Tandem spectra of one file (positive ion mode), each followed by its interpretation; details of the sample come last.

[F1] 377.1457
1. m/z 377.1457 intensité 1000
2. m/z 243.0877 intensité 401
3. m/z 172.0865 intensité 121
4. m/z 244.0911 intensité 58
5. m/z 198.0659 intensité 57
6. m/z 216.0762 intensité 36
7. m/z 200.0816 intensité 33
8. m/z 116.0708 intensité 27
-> Best structure, with high confidence: Riboflavin, Cc1cc2nc3c(=O)[nH]c(=O)nc-3n(CC(O)C(O)C(O)CO)c2cc1C (C17H20N4O6, [M+H]+). Class: Pteridines and derivatives. (p = 0.95). RT 281 s.
Chance of each structure for C17H20N4O6 [M+H]+: 0.95 Riboflavin, Cc1cc2nc3c(=O)[nH]c(=O)nc-3n(CC(O)C(O)C(O)CO)c2cc1C | 0.05 something else
Peak assignments: 377.1457 C17H21N4O6+ precursor | 216.0762 C11H10N3O2+ | 200.0816 C11H10N3O+ | 198.0659 C11H8N3O+ | 172.0865 C10H10N3+ | 116.0708 C5H10NO2+

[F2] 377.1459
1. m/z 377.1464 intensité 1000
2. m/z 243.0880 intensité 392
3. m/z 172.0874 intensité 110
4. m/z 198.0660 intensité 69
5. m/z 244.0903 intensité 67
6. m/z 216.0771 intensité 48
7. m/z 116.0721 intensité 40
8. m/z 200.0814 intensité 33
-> Best structure, with high confidence: Riboflavin, Cc1cc2nc3c(=O)[nH]c(=O)nc-3n(CC(O)C(O)C(O)CO)c2cc1C (C17H20N4O6, [M+H]+). (p = 0.95). RT 282 s.
Chance of each structure for C17H20N4O6 [M+H]+: 0.95 Riboflavin, Cc1cc2nc3c(=O)[nH]c(=O)nc-3n(CC(O)C(O)C(O)CO)c2cc1C | 0.05 something else
Peak assignments: 377.1464 C17H21N4O6+ precursor | 216.0771 C11H10N3O2+ | 200.0814 C11H10N3O+ | 198.0660 C11H8N3O+ | 172.0874 C10H10N3+ | 116.0721 C5H10NO2+

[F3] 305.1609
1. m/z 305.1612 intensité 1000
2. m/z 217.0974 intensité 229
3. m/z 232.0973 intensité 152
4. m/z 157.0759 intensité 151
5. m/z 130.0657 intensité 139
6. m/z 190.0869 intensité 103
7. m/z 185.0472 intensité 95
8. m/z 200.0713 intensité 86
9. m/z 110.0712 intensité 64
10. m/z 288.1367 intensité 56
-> Best formula C15H20N4O3 as [M+H]+; not identified further. RT 284 s.
Peak assignments: 305.1612 C15H21N4O3+ precursor | 288.1367 C15H18N3O3+ (NH3 lost) | 232.0973 C13H14NO3+ (C2H7N3 lost) | 217.0974 C12H13N2O2+ (C3H8N2O lost) | 200.0713 C12H10NO2+ | 190.0869 C11H12NO2+ | 157.0759 C10H9N2+ | 130.0657 C9H8N+ | 110.0712 C5H8N3+

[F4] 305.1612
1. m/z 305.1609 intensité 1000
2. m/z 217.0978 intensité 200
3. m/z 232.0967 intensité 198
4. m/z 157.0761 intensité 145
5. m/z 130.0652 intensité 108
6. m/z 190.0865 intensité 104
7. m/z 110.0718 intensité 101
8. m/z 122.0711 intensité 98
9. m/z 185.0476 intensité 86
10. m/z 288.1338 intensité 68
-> C15H21N4O3+ fits the precursor and fragments; [M+H]+ of C15H20N4O3. Structure not assigned. RT 286 s.
Peak assignments: 305.1609 C15H21N4O3+ precursor | 288.1338 C15H18N3O3+ (NH3 lost) | 232.0967 C13H14NO3+ (C2H7N3 lost) | 217.0978 C12H13N2O2+ (C3H8N2O lost) | 190.0865 C11H12NO2+ | 157.0761 C10H9N2+ | 130.0652 C9H8N+ | 122.0711 C6H8N3+ | 110.0718 C5H8N3+

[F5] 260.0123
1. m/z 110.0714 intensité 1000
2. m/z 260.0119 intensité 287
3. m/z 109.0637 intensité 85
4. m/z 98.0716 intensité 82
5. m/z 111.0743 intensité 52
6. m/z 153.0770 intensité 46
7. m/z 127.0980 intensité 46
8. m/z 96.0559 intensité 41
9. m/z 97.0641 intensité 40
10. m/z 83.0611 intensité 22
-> No confident match or formula. RT 287 s.

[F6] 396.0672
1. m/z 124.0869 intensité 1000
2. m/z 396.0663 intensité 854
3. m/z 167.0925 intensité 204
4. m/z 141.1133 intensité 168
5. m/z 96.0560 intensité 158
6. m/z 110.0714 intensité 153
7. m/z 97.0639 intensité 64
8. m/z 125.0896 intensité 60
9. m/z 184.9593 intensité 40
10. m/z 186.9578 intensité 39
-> Ion C15H19BrN5O3+, likely [M+H]+ of C15H18BrN5O3; structure open. (p = 0.93). RT 305 s.
Chance of each structure for C15H18BrN5O3 [M+H]+: 0.22 N=c1[nH]cc(CCCNC(=O)C(Cc2ccc(O)c(Br)c2)=NO)[nH]1 (in silico) | 0.78 something else
Peak assignments: 396.0663 C15H19BrN5O3+ precursor | 167.0925 C7H11N4O+ | 141.1133 C6H13N4+ | 124.0869 C6H10N3+ | 110.0714 C5H8N3+ | 96.0560 C4H6N3+

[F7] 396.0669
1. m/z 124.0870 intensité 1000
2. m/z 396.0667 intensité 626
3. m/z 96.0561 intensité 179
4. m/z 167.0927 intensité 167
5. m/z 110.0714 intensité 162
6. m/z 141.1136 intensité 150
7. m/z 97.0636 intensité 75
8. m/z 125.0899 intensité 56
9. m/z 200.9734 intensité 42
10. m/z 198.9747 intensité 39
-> Ion C15H19BrN5O3+, likely [M+H]+ of C15H18BrN5O3; structure open. (p = 0.93). RT 306 s.
Chance of each structure for C15H18BrN5O3 [M+H]+: 0.22 N=c1[nH]cc(CCCNC(=O)C(Cc2ccc(O)c(Br)c2)=NO)[nH]1 (in silico) | 0.78 something else
Peak assignments: 396.0667 C15H19BrN5O3+ precursor | 167.0927 C7H11N4O+ | 141.1136 C6H13N4+ | 124.0870 C6H10N3+ | 110.0714 C5H8N3+ | 96.0561 C4H6N3+

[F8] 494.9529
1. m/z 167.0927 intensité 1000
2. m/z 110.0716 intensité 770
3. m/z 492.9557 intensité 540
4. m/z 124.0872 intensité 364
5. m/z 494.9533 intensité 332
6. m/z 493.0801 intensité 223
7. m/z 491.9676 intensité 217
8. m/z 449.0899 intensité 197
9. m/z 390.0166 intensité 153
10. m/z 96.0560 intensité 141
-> Unassigned. RT 317 s.

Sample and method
Species: Pseudoceratina (sponge)
Extract: dichloromethane-methanol (1:1)
Material: frozen sponge tissue
Method: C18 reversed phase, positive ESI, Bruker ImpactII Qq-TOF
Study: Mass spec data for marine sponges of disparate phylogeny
